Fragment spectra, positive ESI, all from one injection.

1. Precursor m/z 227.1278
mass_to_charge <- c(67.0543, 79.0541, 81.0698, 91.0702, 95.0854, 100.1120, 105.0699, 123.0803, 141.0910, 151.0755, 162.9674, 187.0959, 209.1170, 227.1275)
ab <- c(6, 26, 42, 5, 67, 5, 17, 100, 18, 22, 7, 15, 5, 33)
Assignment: The ion is C12H19O4+. May be an in-source fragment. (p = 1.00). Retention time: 4.5 min.
Fragment ions: m/z 227.1275 C12H19O4+ (precursor); m/z 209.1170 C12H17O3+ (loss of H2O); m/z 187.0959 C9H15O4+ (loss of C3H4); m/z 151.0755 C9H11O2+ (loss of C3H8O2); m/z 141.0910 C8H13O2+ (loss of C4H6O2); m/z 123.0803 C8H11O+; m/z 105.0699 C8H9+; m/z 95.0854 C7H11+; m/z 81.0698 C6H9+; m/z 79.0541 C6H7+; m/z 67.0543 C5H7+

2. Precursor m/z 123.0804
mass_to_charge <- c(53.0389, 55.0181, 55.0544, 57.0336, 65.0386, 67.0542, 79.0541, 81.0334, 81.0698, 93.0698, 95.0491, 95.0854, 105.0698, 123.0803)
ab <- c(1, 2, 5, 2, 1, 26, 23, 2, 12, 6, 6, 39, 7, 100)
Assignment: The ion is C8H11O+. (p = 1.00). Retention time: 4.6 min.
Fragment ions: m/z 123.0803 C8H11O+ (precursor); m/z 105.0698 C8H9+ (loss of H2O); m/z 95.0854 C7H11+ (loss of CO); m/z 95.0491 C6H7O+ (loss of C2H4); m/z 93.0698 C7H9+ (loss of CH2O); m/z 81.0698 C6H9+ (loss of C2H2O); m/z 79.0541 C6H7+ (loss of C2H4O); m/z 67.0542 C5H7+ (loss of C3H4O); m/z 55.0544 C4H7+ (loss of C4H4O); m/z 55.0181 C3H3O+ (loss of C5H8)

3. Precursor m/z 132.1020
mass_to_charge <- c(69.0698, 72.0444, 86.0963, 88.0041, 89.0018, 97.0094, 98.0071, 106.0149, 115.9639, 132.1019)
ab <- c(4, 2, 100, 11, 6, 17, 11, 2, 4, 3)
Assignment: C6H14NO2+; most likely C6H13NO2 as [M+H]+. No structure assigned. (p = 1.00). Retention time: 4.5 min.
Structure candidates for C6H13NO2 [M+H]+, most likely first: Leucine, CC(C)CC(N)C(=O)O, p=13%; Isoleucine, CCC(C)C(N)C(=O)O, p=6%; Norleucine, CCCCC(N)C(=O)O, p=4%; other, p=77%
Fragment ions: m/z 132.1019 C6H14NO2+ (precursor); m/z 86.0963 C5H12N+ (loss of CH2O2)

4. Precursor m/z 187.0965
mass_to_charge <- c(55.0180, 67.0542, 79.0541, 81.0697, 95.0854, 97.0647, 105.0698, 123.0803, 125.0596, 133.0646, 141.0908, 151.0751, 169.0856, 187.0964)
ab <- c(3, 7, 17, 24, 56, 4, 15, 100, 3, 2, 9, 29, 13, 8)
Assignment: The ion is C9H15O4+. (p = 1.00). Retention time: 4.6 min.
Fragment ions: m/z 187.0964 C9H15O4+ (precursor); m/z 169.0856 C9H13O3+ (loss of H2O); m/z 151.0751 C9H11O2+ (loss of 2 H2O); m/z 141.0908 C8H13O2+ (loss of CH2O2); m/z 123.0803 C8H11O+ (loss of CH2O2 + H2O); m/z 105.0698 C8H9+ (loss of CH6O4); m/z 97.0647 C6H9O+ (loss of C3H6O3); m/z 95.0854 C7H11+ (loss of C2H4O4); m/z 81.0697 C6H9+; m/z 79.0541 C6H7+; m/z 67.0542 C5H7+

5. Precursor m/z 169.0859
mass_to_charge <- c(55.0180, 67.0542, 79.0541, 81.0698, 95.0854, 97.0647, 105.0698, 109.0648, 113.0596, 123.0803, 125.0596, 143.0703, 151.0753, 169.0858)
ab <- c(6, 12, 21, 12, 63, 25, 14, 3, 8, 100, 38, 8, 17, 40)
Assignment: The ion is C9H13O3+. (p = 0.99). Retention time: 4.6 min.
Fragment ions: m/z 169.0858 C9H13O3+ (precursor); m/z 151.0753 C9H11O2+ (loss of H2O); m/z 143.0703 C7H11O3+ (loss of C2H2); m/z 125.0596 C7H9O2+ (loss of C2H4O); m/z 123.0803 C8H11O+ (loss of CH2O2); m/z 113.0596 C6H9O2+ (loss of C3H4O); m/z 105.0698 C8H9+ (loss of CH2O2 + H2O); m/z 97.0647 C6H9O+ (loss of C3H4O2); m/z 95.0854 C7H11+ (loss of C2H2O3); m/z 81.0698 C6H9+ (loss of C3H4O3); m/z 79.0541 C6H7+ (loss of C3H6O3); m/z 67.0542 C5H7+; m/z 55.0180 C3H3O+

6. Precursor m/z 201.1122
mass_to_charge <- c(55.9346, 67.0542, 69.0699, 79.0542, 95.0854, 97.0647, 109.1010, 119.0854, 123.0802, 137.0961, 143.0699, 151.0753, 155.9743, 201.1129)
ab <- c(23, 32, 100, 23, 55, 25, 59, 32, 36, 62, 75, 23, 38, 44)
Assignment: The ion is C10H17O4+. (p = 1.00). Retention time: 4.5 min.
Fragment ions: m/z 201.1129 C10H17O4+ (precursor); m/z 151.0753 C9H11O2+ (loss of CH6O2); m/z 143.0699 C7H11O3+ (loss of C3H6O); m/z 137.0961 C9H13O+ (loss of CH2O2 + H2O); m/z 123.0802 C8H11O+ (loss of C2H6O3); m/z 119.0854 C9H11+ (loss of CH6O4); m/z 109.1010 C8H13+ (loss of C2H4O4); m/z 97.0647 C6H9O+; m/z 95.0854 C7H11+; m/z 79.0542 C6H7+; m/z 69.0699 C5H9+; m/z 67.0542 C5H7+

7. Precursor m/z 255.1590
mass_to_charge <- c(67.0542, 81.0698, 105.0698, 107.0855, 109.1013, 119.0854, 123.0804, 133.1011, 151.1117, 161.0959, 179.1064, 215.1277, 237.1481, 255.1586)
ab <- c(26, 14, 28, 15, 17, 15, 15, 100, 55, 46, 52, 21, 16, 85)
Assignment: The ion is C14H23O4+. (p = 0.98). Retention time: 4.5 min.
Fragment ions: m/z 255.1586 C14H23O4+ (precursor); m/z 237.1481 C14H21O3+ (loss of H2O); m/z 215.1277 C11H19O4+ (loss of C3H4); m/z 179.1064 C11H15O2+ (loss of C3H8O2); m/z 161.0959 C11H13O+ (loss of C3H10O3); m/z 151.1117 C10H15O+; m/z 133.1011 C10H13+; m/z 123.0804 C8H11O+; m/z 119.0854 C9H11+; m/z 109.1013 C8H13+; m/z 107.0855 C8H11+; m/z 105.0698 C8H9+; m/z 81.0698 C6H9+; m/z 67.0542 C5H7+

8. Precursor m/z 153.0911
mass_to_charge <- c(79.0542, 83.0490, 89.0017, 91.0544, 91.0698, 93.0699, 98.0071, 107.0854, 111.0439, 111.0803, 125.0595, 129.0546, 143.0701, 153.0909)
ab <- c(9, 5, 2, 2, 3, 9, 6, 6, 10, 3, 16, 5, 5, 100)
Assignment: The ion is C9H13O2+. (p = 0.98). Retention time: 4.5 min.
Fragment ions: m/z 153.0909 C9H13O2+ (precursor); m/z 125.0595 C7H9O2+ (loss of C2H4); m/z 111.0803 C7H11O+ (loss of C2H2O); m/z 111.0439 C6H7O2+ (loss of C3H6); m/z 107.0854 C8H11+ (loss of CH2O2); m/z 93.0699 C7H9+ (loss of C2H4O2); m/z 91.0544 C7H7+ (loss of C2H6O2); m/z 83.0490 C5H7O+ (loss of C4H6O); m/z 79.0542 C6H7+ (loss of C3H6O2)

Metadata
Source: Mus musculus
MS platform: Q Exactive
Preparation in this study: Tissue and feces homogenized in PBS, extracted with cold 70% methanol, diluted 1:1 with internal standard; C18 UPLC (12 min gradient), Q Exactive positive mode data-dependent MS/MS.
Extract: 70% methanol
Material: blood serum
Study: BAAT knockout mouse metabolome
